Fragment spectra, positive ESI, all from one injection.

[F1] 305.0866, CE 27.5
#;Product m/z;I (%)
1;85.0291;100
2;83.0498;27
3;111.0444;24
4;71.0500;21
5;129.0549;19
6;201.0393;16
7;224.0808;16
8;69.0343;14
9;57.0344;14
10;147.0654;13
Main product ions: 111.0444 C6H7O2+, 85.0291 C4H5O2+, 83.0498 C5H7O+, 71.0500 C4H7O+. The ion is C12H17O9+.

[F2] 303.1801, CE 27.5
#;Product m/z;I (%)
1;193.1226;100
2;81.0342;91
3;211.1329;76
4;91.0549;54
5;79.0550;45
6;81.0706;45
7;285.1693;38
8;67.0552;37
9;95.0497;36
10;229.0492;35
Fragment formulas: 211.1329 C12H19O3+, 193.1226 C12H17O2+, 91.0549 C7H7+, 81.0342 C5H5O+. The ion is C15H27O6+.

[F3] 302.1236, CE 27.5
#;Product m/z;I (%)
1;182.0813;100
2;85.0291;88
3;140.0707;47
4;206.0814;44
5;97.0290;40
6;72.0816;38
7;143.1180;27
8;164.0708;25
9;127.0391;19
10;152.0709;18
Likely formula C13H19NO7 ([M+H]+, ion C13H20NO7+).
Ranked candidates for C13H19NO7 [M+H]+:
  CCC1=C(C)C(=O)N(C2OC(CO)C(O)C(O)C2O)C1=O 0.35
  not listed 0.65

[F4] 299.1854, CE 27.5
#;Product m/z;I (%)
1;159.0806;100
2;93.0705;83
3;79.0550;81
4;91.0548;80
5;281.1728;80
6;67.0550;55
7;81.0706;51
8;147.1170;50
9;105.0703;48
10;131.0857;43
Peaks explained: 159.0806 C11H11O+, 93.0705 C7H9+, 79.0550 C6H7+. The ion is C16H27O5+.

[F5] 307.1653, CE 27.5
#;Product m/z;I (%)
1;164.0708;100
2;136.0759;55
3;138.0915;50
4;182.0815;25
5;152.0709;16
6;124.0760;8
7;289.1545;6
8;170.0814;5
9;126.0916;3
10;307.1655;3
The ion is C16H23N2O4+.

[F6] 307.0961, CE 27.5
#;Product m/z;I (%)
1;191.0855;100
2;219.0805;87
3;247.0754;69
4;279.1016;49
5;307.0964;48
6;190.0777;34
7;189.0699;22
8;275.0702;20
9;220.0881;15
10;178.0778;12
Likely formula C19H14O4 ([M+H]+, ion C19H15O4+).

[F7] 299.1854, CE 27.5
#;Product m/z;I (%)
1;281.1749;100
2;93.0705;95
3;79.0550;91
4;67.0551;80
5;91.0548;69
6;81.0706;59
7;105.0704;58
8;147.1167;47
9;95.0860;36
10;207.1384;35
Fragment formulas: 281.1749 C16H25O4+, 93.0705 C7H9+. The ion is C16H27O5+.

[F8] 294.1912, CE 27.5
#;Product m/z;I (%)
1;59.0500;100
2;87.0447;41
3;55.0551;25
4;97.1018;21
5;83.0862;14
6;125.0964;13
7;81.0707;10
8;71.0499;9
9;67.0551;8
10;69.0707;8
Fragments: 87.0447 C4H7O2+, 59.0500 C3H7O+, 55.0551 C4H7+. Likely formula C13H24O6 ([M+NH4]+, ion C13H28NO6+).

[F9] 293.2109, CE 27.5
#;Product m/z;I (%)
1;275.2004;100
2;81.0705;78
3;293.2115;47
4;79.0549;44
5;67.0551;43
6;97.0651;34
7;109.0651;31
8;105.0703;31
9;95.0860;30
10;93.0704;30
Fragments: 275.2004 C18H27O2+, 109.0651 C7H9O+, 97.0651 C6H9O+, 81.0705 C6H9+, 79.0549 C6H7+, 67.0551 C5H7+. The ion is C18H29O3+. Likely class: Fatty Acyls.

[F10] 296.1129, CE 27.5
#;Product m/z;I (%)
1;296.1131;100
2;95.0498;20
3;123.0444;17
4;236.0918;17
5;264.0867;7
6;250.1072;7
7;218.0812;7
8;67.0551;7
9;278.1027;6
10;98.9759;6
Peaks explained: 123.0444 C7H7O2+, 95.0498 C6H7O+. Likely formula C14H17NO6 ([M+H]+, ion C14H18NO6+).

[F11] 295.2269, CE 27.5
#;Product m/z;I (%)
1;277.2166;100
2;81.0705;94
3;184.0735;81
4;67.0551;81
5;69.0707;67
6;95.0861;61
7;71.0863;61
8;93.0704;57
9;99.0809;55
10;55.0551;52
FA 18:3;O, C18H30O3, [M+H]+ (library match). Only the carbons, unsaturation and extra oxygens of the chain are known. Compound class: fatty acid.

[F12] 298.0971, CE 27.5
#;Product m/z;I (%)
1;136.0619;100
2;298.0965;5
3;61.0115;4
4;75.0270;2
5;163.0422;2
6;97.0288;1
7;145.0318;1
Assigned ions: 163.0422 C6H11O3S+, 145.0318 C6H9O2S+, 136.0619 C5H6N5+, 97.0288 C5H5O2+, 75.0270 C3H7S+, 61.0115 C2H5S+. Level 2: 5'-methylthioadenosine | C11H15N5O3S | [M+H]+ | CSCC1OC(n2cnc3c(N)ncnc32)C(O)C1O Isomers are not excluded. Belongs to Nucleosides, nucleotides, and analogues / 5-deoxyribonucleosides. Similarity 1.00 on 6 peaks.

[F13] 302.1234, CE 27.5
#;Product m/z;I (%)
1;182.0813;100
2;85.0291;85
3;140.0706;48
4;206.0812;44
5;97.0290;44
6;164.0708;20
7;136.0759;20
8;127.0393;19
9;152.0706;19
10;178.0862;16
Assigned ions: 206.0812 C11H12NO3+, 182.0813 C9H12NO3+, 164.0708 C9H10NO2+, 140.0706 C7H10NO2+, 97.0290 C5H5O2+, 85.0291 C4H5O2+. Likely formula C13H19NO7 ([M+H]+, ion C13H20NO7+).
Ranked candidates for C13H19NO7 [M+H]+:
  CCC1=C(C)C(=O)N(C2OC(CO)C(O)C(O)C2O)C1=O 0.35
  not listed 0.65

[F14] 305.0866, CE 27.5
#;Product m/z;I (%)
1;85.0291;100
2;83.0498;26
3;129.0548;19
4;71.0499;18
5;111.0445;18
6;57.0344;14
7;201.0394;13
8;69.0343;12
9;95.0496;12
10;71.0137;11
Fragments: 129.0548 C6H9O3+, 85.0291 C4H5O2+, 83.0498 C5H7O+, 71.0499 C4H7O+. The ion is C12H17O9+.

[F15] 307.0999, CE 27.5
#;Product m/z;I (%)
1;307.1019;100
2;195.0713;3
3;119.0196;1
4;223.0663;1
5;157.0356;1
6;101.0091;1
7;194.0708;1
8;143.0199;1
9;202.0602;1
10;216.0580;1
Unknown.

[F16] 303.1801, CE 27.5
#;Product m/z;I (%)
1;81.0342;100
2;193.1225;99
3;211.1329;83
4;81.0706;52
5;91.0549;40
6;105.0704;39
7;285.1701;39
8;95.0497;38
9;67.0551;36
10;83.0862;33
The ion is C15H27O6+.

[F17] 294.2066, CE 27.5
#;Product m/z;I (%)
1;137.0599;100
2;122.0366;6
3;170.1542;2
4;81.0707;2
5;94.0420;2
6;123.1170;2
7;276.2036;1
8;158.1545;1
The ion is C17H28NO3+. Likely class: Phenols.

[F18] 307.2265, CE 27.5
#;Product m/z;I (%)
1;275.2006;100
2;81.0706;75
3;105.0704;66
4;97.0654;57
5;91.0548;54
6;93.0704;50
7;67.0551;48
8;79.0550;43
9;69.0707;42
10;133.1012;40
The ion is C19H31O3+.
Ranked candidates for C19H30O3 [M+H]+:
  CCC=CCC1C(=O)C=CC1CCCCCCCC(=O)OC 0.10
  not listed 0.90

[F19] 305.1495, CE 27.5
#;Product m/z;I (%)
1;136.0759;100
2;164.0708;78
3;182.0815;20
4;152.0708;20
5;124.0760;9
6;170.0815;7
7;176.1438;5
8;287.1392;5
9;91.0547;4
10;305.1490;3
The ion is C16H21N2O4+. Likely class: Pyridines and derivatives.

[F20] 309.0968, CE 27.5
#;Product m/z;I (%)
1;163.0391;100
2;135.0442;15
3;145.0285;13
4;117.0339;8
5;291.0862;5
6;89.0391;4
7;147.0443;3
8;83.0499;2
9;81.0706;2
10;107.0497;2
The ion is C15H17O7+. Likely class: Cinnamic acids and derivatives.

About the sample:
Source given for the study: Gardenia jasminoides
MS platform: Q Exactive
Project: Reference metabolome of Gardenia jasminoides, several tissues, redundant spectra removed
